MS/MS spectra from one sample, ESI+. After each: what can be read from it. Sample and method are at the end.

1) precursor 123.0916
123.0916 ... 100 C7H11N2+ (precursor)
108.0682 ... 3
82.0650 ... 31 C5H8N+ (loss of C2H3N)
81.0697 ... 4
80.0574 ... 6
80.0494 ... 3 C5H6N+ (loss of C2H5N)
79.0541 ... 5
67.0541 ... 3
67.0415 ... 5
55.0541 ... 6 C4H7+ (loss of C3H4N2)
Interpretation: Formula C7H10N2, ion [M+H]+. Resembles 2,3,5-Trimethylpyrazine (Cc1cnc(C)c(C)n1) but not peak for peak; possibly an isomer. Belongs to Organoheterocyclic compounds / Diazines. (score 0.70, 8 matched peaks). RT 15.9 min.

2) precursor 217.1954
161.1326 ... 51 C12H17+ (loss of C4H8)
133.1013 ... 41 C10H13+ (loss of C6H12)
119.0856 ... 68 C9H11+ (loss of C7H14)
109.1011 ... 81 C8H13+
107.0854 ... 49 C8H11+
105.0698 ... 99 C8H9+
95.0854 ... 100 C7H11+
93.0698 ... 54 C7H9+
81.0697 ... 68 C6H9+
67.0541 ... 51 C5H7+
Interpretation: Ion formula C16H25+; adduct and structure open. RT 15.2 min.

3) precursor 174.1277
174.1281 ... 39 C12H16N+ (precursor)
159.1045 ... 23 C11H13N+•
145.0888 ... 28 C10H11N+•
144.0808 ... 31 C10H10N+ (loss of C2H6)
132.0807 ... 100 C9H10N+ (loss of C3H6)
118.0650 ... 72 C8H8N+ (loss of C4H8)
117.0570 ... 18 C8H7N+•
106.0650 ... 26 C7H8N+ (loss of C5H8)
91.0540 ... 19 C7H7+ (loss of C5H9N)
57.0698 ... 17 C4H9+
Interpretation: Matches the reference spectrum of 2,2,4-Trimethyl-1,2-dihydroquinoline. Formula C12H15N, ion [M+H]+, structure CC1=CC(C)(C)Nc2ccccc21. Compound class: Organoheterocyclic compounds / Quinolines and derivatives. RT 16.3 min.

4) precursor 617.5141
135.1167 ... 42 C10H15+
133.1011 ... 28 C10H13+
121.1010 ... 48 C9H13+
119.0854 ... 28 C9H11+
109.1011 ... 57 C8H13+
107.0854 ... 35 C8H11+
95.0853 ... 100 C7H11+
93.0697 ... 37 C7H9+
83.0853 ... 32 C6H11+
81.0697 ... 93 C6H9+
Interpretation: Tentative composition C39H69O5+. RT 15.5 min.

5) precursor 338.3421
114.0912 ... 28 C6H12NO+
109.1011 ... 31 C8H13+
97.1011 ... 59 C7H13+
95.0854 ... 50 C7H11+
93.0697 ... 30 C7H9+
83.0854 ... 73 C6H11+
81.0697 ... 59 C6H9+
71.0853 ... 27 C5H11+
69.0697 ... 100 C5H9+
67.0540 ... 29 C5H7+
Interpretation: Lipid FA 22:1 amide (C22H43NO, [M+H]+), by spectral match. (fatty acid amide). RT 15.6 min.

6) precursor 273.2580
149.1326 ... 37 C11H17+
123.1167 ... 45 C9H15+
121.1011 ... 56 C9H13+
109.1011 ... 75 C8H13+
107.0854 ... 74 C8H11+
105.0697 ... 32 C8H9+
95.0853 ... 99 C7H11+
93.0697 ... 49 C7H9+
81.0697 ... 100 C6H9+
69.0697 ... 41 C5H9+
Interpretation: Ion formula C20H33+; adduct and structure open. RT 15.4 min.

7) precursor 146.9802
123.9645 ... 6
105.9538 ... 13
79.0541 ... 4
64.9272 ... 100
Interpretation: No annotation. RT 16.5 min.

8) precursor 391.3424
195.1230 ... 5 C8H19O5+
170.1180 ... 5
151.0965 ... 5 C6H15O4+
149.0235 ... 13
133.0860 ... 24
89.0595 ... 100
Interpretation: Likely formula C22H46O5 ([M+H]+, ion C22H47O5+). Class: Organooxygen compounds. RT 15.2 min.
Structure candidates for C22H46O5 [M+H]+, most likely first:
- 0.48 2-[2-[2-(2-tetradecoxyethoxy)ethoxy]ethoxy]ethanol, CCCCCCCCCCCCCCOCCOCCOCCOCCO
- 0.03 CCCCCCCCCCC(C)CCOCCOCCOCCOCCO (in silico)
- 0.49 other

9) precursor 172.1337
109.1010 ... 18 C8H13+ (loss of CH5NO2)
95.0853 ... 5 C7H11+ (loss of C2H7NO2)
81.0697 ... 14 C6H9+ (loss of C3H9NO2)
67.0540 ... 100 C5H7+
55.0541 ... 23 C4H7+
Interpretation: Ion formula C9H18NO2+; adduct and structure open. RT 16.1 min.

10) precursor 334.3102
334.3103 ... 38 C22H40NO+ (precursor)
121.1009 ... 25 C9H13+
109.1008 ... 37 C8H13+
95.0852 ... 89 C7H11+
93.0695 ... 31 C7H9+
83.0852 ... 25 C6H11+
81.0695 ... 100 C6H9+
79.0539 ... 25 C6H7+
69.0695 ... 44 C5H9+
67.0539 ... 94 C5H7+
Interpretation: Ion formula C22H40NO+; adduct and structure open. Class: Fatty Acyls. RT 15.5 min.

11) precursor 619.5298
459.2178 ... 26
341.3057 ... 100 C21H41O3+
335.2588 ... 36 C21H35O3+
261.2217 ... 79 C18H29O+
135.1167 ... 25 C10H15+
121.1011 ... 33 C9H13+
109.1009 ... 36 C8H13+
95.0854 ... 72 C7H11+
93.0697 ... 30 C7H9+
81.0697 ... 61 C6H9+
Interpretation: Likely formula C39H70O5 ([M+H]+, ion C39H71O5+). Class: Glycerolipids. RT 16.4 min.

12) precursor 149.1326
107.0855 ... 47 C8H11+ (loss of C3H6)
105.0700 ... 18 C8H9+ (loss of C3H8)
95.0490 ... 35
93.0698 ... 100 C7H9+ (loss of C4H8)
91.0541 ... 69 C7H7+ (loss of C4H10)
81.0697 ... 52 C6H9+ (loss of C5H8)
79.0541 ... 53 C6H7+ (loss of C5H10)
69.0697 ... 24 C5H9+ (loss of C6H8)
65.0384 ... 37 C5H5+ (loss of C6H12)
55.0542 ... 39 C4H7+ (loss of C7H10)
Interpretation: Ion formula C11H17+; adduct and structure open. RT 15.2 min.

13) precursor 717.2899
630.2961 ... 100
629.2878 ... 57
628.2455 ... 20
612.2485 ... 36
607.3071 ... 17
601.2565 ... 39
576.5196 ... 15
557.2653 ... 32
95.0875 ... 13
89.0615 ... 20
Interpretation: Unassigned. RT 15.6 min.

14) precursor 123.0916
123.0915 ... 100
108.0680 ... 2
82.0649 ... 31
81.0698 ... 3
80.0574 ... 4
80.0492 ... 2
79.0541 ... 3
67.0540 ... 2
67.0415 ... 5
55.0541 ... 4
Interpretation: Unknown. RT 16.3 min.

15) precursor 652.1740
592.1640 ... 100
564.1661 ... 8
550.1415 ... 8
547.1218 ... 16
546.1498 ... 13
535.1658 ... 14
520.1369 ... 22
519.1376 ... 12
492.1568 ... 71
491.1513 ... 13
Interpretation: Not annotated. RT 15.2 min.

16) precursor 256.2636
256.2639 ... 44 C16H34NO+ (precursor)
116.1069 ... 16 C6H14NO+
102.0911 ... 54 C5H12NO+
88.0755 ... 100 C4H10NO+
74.0598 ... 29 C3H8NO+
71.0854 ... 16 C5H11+
69.0696 ... 13 C5H9+
60.0442 ... 19
57.0698 ... 78 C4H9+
55.0541 ... 16 C4H7+
Interpretation: [M+H]+, C16H33NO, CCCCCCCCCCCCCCCC(N)=O, Palmitamide [level 2] Chain isomers are possible. Class: Lipids and lipid-like molecules / Fatty Acyls. RT 16.3 min.

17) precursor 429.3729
219.1389 ... 8
205.1227 ... 13 C13H17O2+
191.1066 ... 14 C12H15O2+
177.0907 ... 11 C11H13O2+
175.1126 ... 7 C12H15O+
165.0910 ... 100 C10H13O2+
163.1118 ... 16 C11H15O+
149.0962 ... 8 C10H13O+
95.0852 ... 6 C7H11+
71.0852 ... 5 C5H11+
Interpretation: Ion formula C29H49O2+; adduct and structure open. Class: Prenol lipids. RT 16.4 min.
Structure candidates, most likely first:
- 0.12 Cc1c(C)c2c(c(C)c1O)C=CC(C)(CCCC(C)CCCC(C)CCCC(C)C)O2 as [M+H]+
- 0.09 Tocopherylquinone, CC1=C(C)C(=O)C(CCC(C)(O)CCCC(C)CCCC(C)CCCC(C)C)=C(C)C1=O as [M+H-H2O]+
- 0.04 Cc1c(C)c2c(c(C)c1O)CCC(C)(CCCC(C)CCCC(C)CCCC(C)(C)O)O2 as [M+H-H2O]+
- 0.03 13-hydroxy-alpha-tocopherol, Cc1c(C)c2c(c(C)c1O)CCC(C)(CCCC(C)CCCC(C)CCCC(C)CO)O2 as [M+H-H2O]+
- 0.72 other

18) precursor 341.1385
177.0550 ... 20 C10H9O3+
165.0548 ... 39 C9H9O3+
163.0754 ... 100 C10H11O2+
154.1226 ... 28
153.0546 ... 10 C8H9O3+
137.0598 ... 26 C8H9O2+
135.0440 ... 25 C8H7O2+
133.0647 ... 20 C9H9O+
133.0284 ... 32 C8H5O2+
105.0697 ... 13 C8H9+
Interpretation: Ion formula C20H21O5+; adduct and structure open. RT 15.3 min.
Structure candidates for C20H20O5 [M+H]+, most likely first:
- 0.06 Futoenone, COC1=CC23CC(CC(c4ccc5c(c4)OCO5)C2C)OC3=CC1=O
- 0.04 Burchellin, C=CCC12C=C(OC)C(=O)C=C1OC(c1ccc3c(c1)OCO3)C2C
- 0.03 C=CCC12C(=O)C=C(OC)C(=O)C1C(c1ccc3c(c1)OCO3)C2C
- 0.87 other

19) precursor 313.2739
109.1011 ... 50 C8H13+
97.1010 ... 17 C7H13+
95.0854 ... 100 C7H11+
89.0595 ... 18
85.1011 ... 42 C6H13+
83.0854 ... 39 C6H11+
81.0697 ... 69 C6H9+
71.0854 ... 98 C5H11+
69.0697 ... 43 C5H9+
67.0541 ... 56 C5H7+
Interpretation: Ion formula C19H37O3+; adduct and structure open. Class: Glycerolipids. RT 15.9 min.

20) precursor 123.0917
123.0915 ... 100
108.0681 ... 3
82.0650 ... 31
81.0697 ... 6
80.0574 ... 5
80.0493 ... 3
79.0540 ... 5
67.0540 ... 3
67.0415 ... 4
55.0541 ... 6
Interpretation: Unassigned. RT 15.3 min.

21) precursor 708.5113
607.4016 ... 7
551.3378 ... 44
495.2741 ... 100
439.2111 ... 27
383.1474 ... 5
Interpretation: Not annotated. RT 16.3 min.

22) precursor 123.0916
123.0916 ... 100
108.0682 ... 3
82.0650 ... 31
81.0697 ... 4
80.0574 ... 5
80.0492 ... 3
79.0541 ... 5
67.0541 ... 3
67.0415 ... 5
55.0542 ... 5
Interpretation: Unassigned. RT 16.1 min.

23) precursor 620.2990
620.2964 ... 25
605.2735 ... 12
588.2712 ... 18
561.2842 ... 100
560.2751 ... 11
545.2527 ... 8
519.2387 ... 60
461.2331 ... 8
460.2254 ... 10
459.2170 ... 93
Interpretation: No annotation. RT 16.4 min.

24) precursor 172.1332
109.1011 ... 18 C8H13+ (loss of CH5NO2)
95.0854 ... 5 C7H11+ (loss of C2H7NO2)
81.0697 ... 14 C6H9+ (loss of C3H9NO2)
67.0540 ... 100 C5H7+
59.0490 ... 4 C3H7O+
55.0541 ... 22 C4H7+
Interpretation: Ion formula C9H18NO2+; adduct and structure open. RT 16.3 min.

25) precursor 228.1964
119.9751 ... 17
109.1011 ... 30 C8H13+
101.9646 ... 13
100.9567 ... 16
95.0854 ... 100 C7H11+
83.0854 ... 18 C6H11+
81.0697 ... 57 C6H9+
69.0697 ... 17 C5H9+
67.0541 ... 64 C5H7+
55.0542 ... 61 C4H7+
Interpretation: Ion formula C13H26NO2+; adduct and structure open. RT 15.2 min.

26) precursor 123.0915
123.0923 ... 100 C7H11N2+ (precursor)
108.0688 ... 3
82.0655 ... 31 C5H8N+ (loss of C2H3N)
81.0702 ... 4
80.0579 ... 5
80.0498 ... 3 C5H6N+ (loss of C2H5N)
79.0545 ... 5
67.0545 ... 3
67.0419 ... 4
55.0545 ... 6 C4H7+ (loss of C3H4N2)
Interpretation: Tentative: 2,3,5-Trimethylpyrazine (C7H10N2, [M+H]+), Cc1cnc(C)c(C)n1, or a close isomer. (Organoheterocyclic compounds > Diazines). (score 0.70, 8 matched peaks). RT 15.9 min.

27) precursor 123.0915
123.0924 ... 100 C7H11N2+ (precursor)
108.0688 ... 3
82.0655 ... 31 C5H8N+ (loss of C2H3N)
81.0703 ... 3
80.0580 ... 5
80.0499 ... 2 C5H6N+ (loss of C2H5N)
79.0546 ... 4
67.0545 ... 3
67.0420 ... 6
55.0545 ... 5 C4H7+ (loss of C3H4N2)
Interpretation: Tentative: 2,3,5-Trimethylpyrazine (C7H10N2, [M+H]+), c1(C)cnc(C)c(C)n1, or a close isomer. Belongs to Diazines. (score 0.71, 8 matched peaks). RT 16.2 min.

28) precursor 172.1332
109.1010 ... 17 C8H13+ (loss of CH5NO2)
95.0854 ... 5 C7H11+ (loss of C2H7NO2)
81.0697 ... 12 C6H9+ (loss of C3H9NO2)
67.0540 ... 100 C5H7+
55.0541 ... 22 C4H7+
Interpretation: Ion formula C9H18NO2+; adduct and structure open. RT 15.7 min.

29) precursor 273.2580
149.1326 ... 39 C11H17+
135.1168 ... 33 C10H15+
123.1167 ... 49 C9H15+
121.1011 ... 58 C9H13+
109.1010 ... 76 C8H13+
107.0854 ... 79 C8H11+
95.0853 ... 100 C7H11+
93.0697 ... 51 C7H9+
81.0697 ... 91 C6H9+
69.0697 ... 48 C5H9+
Interpretation: Ion formula C20H33+; adduct and structure open. RT 15.2 min.

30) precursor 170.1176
93.0697 ... 51 C7H9+ (loss of C2H7NO2)
93.0572 ... 37 C6H7N+•
92.0494 ... 24 C6H6N+ (loss of C3H10O2)
91.0541 ... 28 C7H7+ (loss of C2H9NO2)
81.0697 ... 39 C6H9+ (loss of C3H7NO2)
79.0541 ... 100 C6H7+ (loss of C3H9NO2)
69.0446 ... 24
67.0540 ... 35 C5H7+
55.0541 ... 95 C4H7+
55.0178 ... 23 C3H3O+
Interpretation: Ion formula C9H16NO2+; adduct and structure open. RT 15.3 min.
Structure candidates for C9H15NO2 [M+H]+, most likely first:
- 0.10 azecane-2,10-dione, O=C1CCCCCCCC(=O)N1
- 0.90 other

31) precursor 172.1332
109.1011 ... 18 C8H13+ (loss of CH5NO2)
95.0854 ... 6 C7H11+ (loss of C2H7NO2)
81.0697 ... 13 C6H9+ (loss of C3H9NO2)
67.0540 ... 100 C5H7+
55.0541 ... 22 C4H7+
Interpretation: Ion formula C9H18NO2+; adduct and structure open. RT 16.0 min.

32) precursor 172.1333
109.1011 ... 18 C8H13+ (loss of CH5NO2)
95.0854 ... 6 C7H11+ (loss of C2H7NO2)
83.0854 ... 4 C6H11+ (loss of C3H7NO2)
81.0697 ... 14 C6H9+ (loss of C3H9NO2)
67.0541 ... 100 C5H7+
59.0490 ... 4 C3H7O+
57.0698 ... 5 C4H9+
55.0542 ... 24 C4H7+
Interpretation: Ion formula C9H18NO2+; adduct and structure open. RT 15.6 min.

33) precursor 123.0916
123.0915 ... 100 C7H11N2+ (precursor)
108.0681 ... 2
82.0649 ... 31 C5H8N+ (loss of C2H3N)
81.0696 ... 3
80.0574 ... 5
80.0492 ... 2 C5H6N+ (loss of C2H5N)
79.0540 ... 4
67.0540 ... 2
67.0415 ... 5
55.0541 ... 5 C4H7+ (loss of C3H4N2)
Interpretation: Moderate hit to 2,3,5-Trimethylpyrazine, Cc1cnc(C)c(C)n1; C7H10N2 as [M+H]+. The formula is firmer than the structure. Class: Diazines. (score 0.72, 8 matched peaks). RT 16.5 min.

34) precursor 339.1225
239.0704 ... 49 C15H11O3+
238.0629 ... 33 C15H10O3+•
221.0966 ... 34 C16H13O+
175.0391 ... 100 C10H7O3+
149.0235 ... 30 C8H5O3+
145.0284 ... 39 C9H5O2+
135.0440 ... 56 C8H7O2+
95.0852 ... 25 C7H11+
81.0697 ... 25 C6H9+
69.0697 ... 24 C5H9+
Interpretation: Tentative composition C20H19O5+. RT 15.8 min.

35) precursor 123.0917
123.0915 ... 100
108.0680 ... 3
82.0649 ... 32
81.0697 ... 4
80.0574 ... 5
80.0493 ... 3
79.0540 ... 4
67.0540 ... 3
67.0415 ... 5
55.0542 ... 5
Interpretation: Unassigned. RT 15.6 min.

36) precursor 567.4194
157.1012 ... 50 C12H13+
147.1169 ... 62 C11H15+
145.1013 ... 92 C11H13+
133.1012 ... 76 C10H13+
121.1011 ... 84 C9H13+
119.0854 ... 100 C9H11+
107.0854 ... 60 C8H11+
105.0697 ... 80 C8H9+
93.0697 ... 59 C7H9+
81.0697 ... 49 C6H9+
Interpretation: Ion formula C40H55O2+; adduct and structure open. Class: Prenol lipids. RT 15.9 min.

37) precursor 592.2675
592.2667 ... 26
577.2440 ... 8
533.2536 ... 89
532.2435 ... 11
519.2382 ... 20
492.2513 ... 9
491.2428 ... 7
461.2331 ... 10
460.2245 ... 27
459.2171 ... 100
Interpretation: Unassigned. RT 15.2 min.

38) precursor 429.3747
219.1387 ... 7 C14H19O2+
205.1226 ... 14 C13H17O2+
191.1068 ... 15 C12H15O2+
177.0914 ... 15 C11H13O2+
175.1120 ... 6 C12H15O+
165.0912 ... 100 C10H13O2+
163.1118 ... 18 C11H15O+
149.0962 ... 9 C10H13O+
81.0697 ... 6 C6H9+
71.0853 ... 8 C5H11+
Interpretation: Ion formula C29H49O2+; adduct and structure open. Class: Prenol lipids. RT 16.3 min.
Structure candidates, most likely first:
- 0.12 Cc1c(C)c2c(c(C)c1O)C=CC(C)(CCCC(C)CCCC(C)CCCC(C)C)O2 as [M+H]+
- 0.09 Tocopherylquinone, CC1=C(C)C(=O)C(CCC(C)(O)CCCC(C)CCCC(C)CCCC(C)C)=C(C)C1=O as [M+H-H2O]+
- 0.04 Cc1c(C)c2c(c(C)c1O)CCC(C)(CCCC(C)CCCC(C)CCCC(C)(C)O)O2 as [M+H-H2O]+
- 0.03 13-hydroxy-alpha-tocopherol, Cc1c(C)c2c(c(C)c1O)CCC(C)(CCCC(C)CCCC(C)CCCC(C)CO)O2 as [M+H-H2O]+
- 0.72 other

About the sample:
Organism or sample type: Piper
Instrument: Orbitrap ID-X
Preparation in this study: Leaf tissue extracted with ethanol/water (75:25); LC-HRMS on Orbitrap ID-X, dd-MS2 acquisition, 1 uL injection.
Extract: ethanol/water 75:25
Method: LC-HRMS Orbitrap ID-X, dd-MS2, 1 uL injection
Material: leaf
Dataset: Piper Plants LC-HRMS Screening
